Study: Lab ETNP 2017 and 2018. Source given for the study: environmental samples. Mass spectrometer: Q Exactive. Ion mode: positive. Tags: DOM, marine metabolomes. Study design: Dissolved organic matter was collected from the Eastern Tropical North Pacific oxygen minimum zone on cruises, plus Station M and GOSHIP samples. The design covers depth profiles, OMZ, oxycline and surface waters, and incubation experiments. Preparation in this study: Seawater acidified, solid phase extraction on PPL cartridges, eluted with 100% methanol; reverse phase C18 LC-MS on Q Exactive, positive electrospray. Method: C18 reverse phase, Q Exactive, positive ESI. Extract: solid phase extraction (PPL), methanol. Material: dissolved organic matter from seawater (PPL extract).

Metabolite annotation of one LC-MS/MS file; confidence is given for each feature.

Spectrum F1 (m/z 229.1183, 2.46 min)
  84.0445	696 "C4H6NO+"
  86.0966	186 "C5H12N+"
  116.0707	305 "C5H10NO2+"
  118.0863	511 "C5H12NO2+"
  138.0914	121 "C8H12NO+ (C2H5NO3 lost)"
  155.1180	86 "C8H15N2O+ (C2H2O3 lost)"
  183.1129	999 "C9H15N2O2+ (CH2O2 lost)"
  229.1198	53 "C10H17N2O4+ precursor"
Assignment: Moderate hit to Pyroglutamylvaline, CC(C)C(NC(=O)C1CCC(=O)N1)C(=O)O; C10H16N2O4 as [M+H]+. The formula is firmer than the structure.

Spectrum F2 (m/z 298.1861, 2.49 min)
  89.0598	458 "C4H9O2+"
  103.0391	999 "C4H7O3+"
  121.0860	364 "C5H13O3+"
  126.0550	373
  131.0705	356 "C6H11O3+"
  133.0861	762 "C6H13O3+"
  168.1023	374 "C9H14NO2+"
  186.1128	562 "C9H16NO3+"
  207.1232	692 "C9H19O5+ (C3H9NO2 lost)"
  235.1190	327
  253.1289	965 "C10H21O7+ (C2H7N lost)"
  280.0827	367
  280.1189	515
  280.1886	533
Assignment: The ion is C12H28NO7+.

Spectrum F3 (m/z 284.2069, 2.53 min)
  89.0598	787 "C4H9O2+"
  103.0391	92 "C4H7O3+"
  133.0860	639 "C6H13O3+"
  151.0966	78 "C6H15O4+"
  177.1121	109
  195.1238	54 "C8H19O5+ (C4H11NO lost)"
  220.0967	59
  238.1073	58
  239.1493	999 "C10H23O6+ (C2H7N lost)"
  248.0924	49
  266.1031	122
  266.1426	36
  266.1755	123
  267.1342	40
Assignment: Likely formula C12H26O6 ([M+NH4]+, ion C12H30NO6+). Likely class: Organooxygen compounds.
Candidates for C12H26O6 [M+NH4]+, with the chance of each: 3,6,9,12,15-Pentaoxaheptadecan-1-ol, CCOCCOCCOCCOCCOCCO, p=41%; something else, p=59%

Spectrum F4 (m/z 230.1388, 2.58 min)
  86.0966	391 "C5H12N+"
  116.0708	524 "C5H10NO2+"
  117.0747	441
  152.1079	265 "C9H14NO+ (C2H6O3 lost)"
  153.0549	999 "C8H9O3+ (C3H11NO lost)"
  166.0872	301 "C9H12NO2+ (C2H8O2 lost)"
  167.0710	309 "C9H11O3+ (C2H9NO lost)"
  170.0829	353
  170.1177	364 "C9H16NO2+ (C2H4O2 lost)"
  184.0981	396
  212.0906	298
  212.1283	342 "C11H18NO3+ (H2O lost)"
  212.1658	374
  213.0765	561
Assignment: The ion is C11H20NO4+.
Candidates for C11H16O4 [M+NH4]+, with the chance of each: 5-propoxy-4,10-dioxatricyclo[5.2.1.02,6]decan-3-one, CCCOC1OC(=O)C2C3CCC(O3)C12, p=6%; 5-propan-2-yloxy-4,10-dioxatricyclo[5.2.1.02,6]decan-3-one, CC(C)OC1OC(=O)C2C3CCC(O3)C12, p=6%; something else, p=88%

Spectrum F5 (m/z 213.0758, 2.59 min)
  107.0492	267 "C7H7O+"
  139.0755	109 "C8H11O2+ (C2H2O3 lost)"
  153.0548	999 "C8H9O3+ (C2H4O2 lost)"
  167.0705	126 "C9H11O3+ (CH2O2 lost)"
Assignment: The ion is C10H13O5+.

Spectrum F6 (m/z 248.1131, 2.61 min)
  107.0492	45 "C7H7O+"
  139.0755	90 "C8H11O2+"
  153.0548	999 "C8H9O3+ (C2H9NO3 lost)"
  167.0704	227 "C9H11O3+ (CH7NO3 lost)"
  195.0654	60 "C10H11O4+ (2 H2O + NH3 lost)"
  213.0760	424 "C10H13O5+ (H2O + NH3 lost)"
Assignment: Likely formula C10H14O6 ([M+NH4]+, ion C10H18NO6+).

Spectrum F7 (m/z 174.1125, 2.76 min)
  79.0545	142 "C6H7+ (C2H9NO3 lost)"
  93.0700	484 "C7H9+ (CH7NO3 lost)"
  97.0649	428 "C6H9O+ (C2H7NO2 lost)"
  111.0805	357 "C7H11O+ (CH5NO2 lost)"
  114.0914	31
  121.0649	127 "C8H9O+ (2 H2O + NH3 lost)"
  139.0754	999 "C8H11O2+ (H2O + NH3 lost)"
  157.0861	671 "C8H13O3+ (NH3 lost)"
Assignment: Likely formula C8H12O3 ([M+NH4]+, ion C8H16NO3+).

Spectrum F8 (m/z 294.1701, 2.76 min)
  96.0808	36 "C6H10N+"
  221.1180	13 "C13H17O3+ (C3H7NO lost)"
  230.0818	13
  230.1534	27 "C15H20NO+ (CH2O2 + H2O lost)"
  248.0929	20
  248.1298	13
  248.1644	30 "C15H22NO2+ (CH2O2 lost)"
  258.1133	19
  276.0877	37
  276.1244	37
  276.1602	57 "C16H22NO3+ (H2O lost)"
  276.1967	16
  277.1195	19
  294.1707	999 "C16H24NO4+ precursor"
Assignment: The ion is C16H24NO4+.

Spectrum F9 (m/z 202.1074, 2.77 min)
  83.0493	88 "C5H7O+"
  85.0288	89 "C4H5O2+"
  110.0604	79 "C6H8NO+ (C3H8O3 lost)"
  111.0439	75 "C6H7O2+ (C3H9NO2 lost)"
  121.0649	389 "C8H9O+ (CH7NO3 lost)"
  124.0757	71 "C7H10NO+ (C2H6O3 lost)"
  125.0600	92 "C7H9O2+ (C2H7NO2 lost)"
  139.0753	109 "C8H11O2+ (CH5NO2 lost)"
  142.0867	116 "C7H12NO2+ (C2H4O2 lost)"
  149.0599	572 "C9H9O2+ (2 H2O + NH3 lost)"
  156.0117	64
  167.0705	177 "C9H11O3+ (H2O + NH3 lost)"
  185.0810	999 "C9H13O4+ (NH3 lost)"
  202.1061	288 "C9H16NO4+ precursor"
Assignment: The ion is C9H16NO4+.

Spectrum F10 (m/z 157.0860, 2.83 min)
  79.0545	416 "C6H7+ (C2H6O3 lost)"
  91.0543	64 "C7H7+ (CH6O3 lost)"
  93.0700	921 "C7H9+ (CH2O2 + H2O lost)"
  95.0492	67 "C6H7O+ (C2H6O2 lost)"
  95.0855	45 "C7H11+ (CH2O3 lost)"
  97.0649	999 "C6H9O+ (C2H4O2 lost)"
  111.0805	496 "C7H11O+ (CH2O2 lost)"
  121.0649	320 "C8H9O+ (2 H2O lost)"
  139.0754	823 "C8H11O2+ (H2O lost)"
  157.0861	102 "C8H13O3+ precursor"
Assignment: The ion is C8H13O3+.

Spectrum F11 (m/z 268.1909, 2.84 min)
  84.0811	22 "C5H10N+"
  101.0598	32 "C5H9O2+"
  117.0547	56 "C5H9O3+"
  145.0496	14
  176.1074	14
  204.1005	21
  208.1334	15 "C12H18NO2+ (C3H8O lost)"
  222.1116	18
  223.1185	26
  224.1650	53 "C13H22NO2+ (C2H4O lost)"
  232.0957	19
  250.1057	84
  250.1806	200 "C15H24NO2+ (H2O lost)"
  268.1913	999 "C15H26NO3+ precursor"
Assignment: The ion is C15H26NO3+.

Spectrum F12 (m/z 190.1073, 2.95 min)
  81.0701	134 "C6H9+"
  109.0649	214 "C7H9O+ (CH7NO3 lost)"
  111.0441	123 "C6H7O2+ (C2H9NO2 lost)"
  127.0754	148 "C7H11O2+ (CH5NO2 lost)"
  137.0598	999 "C8H9O2+ (2 H2O + NH3 lost)"
  155.0703	361 "C8H11O3+ (H2O + NH3 lost)"
  162.0550	79
  173.0810	885 "C8H13O4+ (NH3 lost)"
Assignment: The ion is C8H16NO4+.
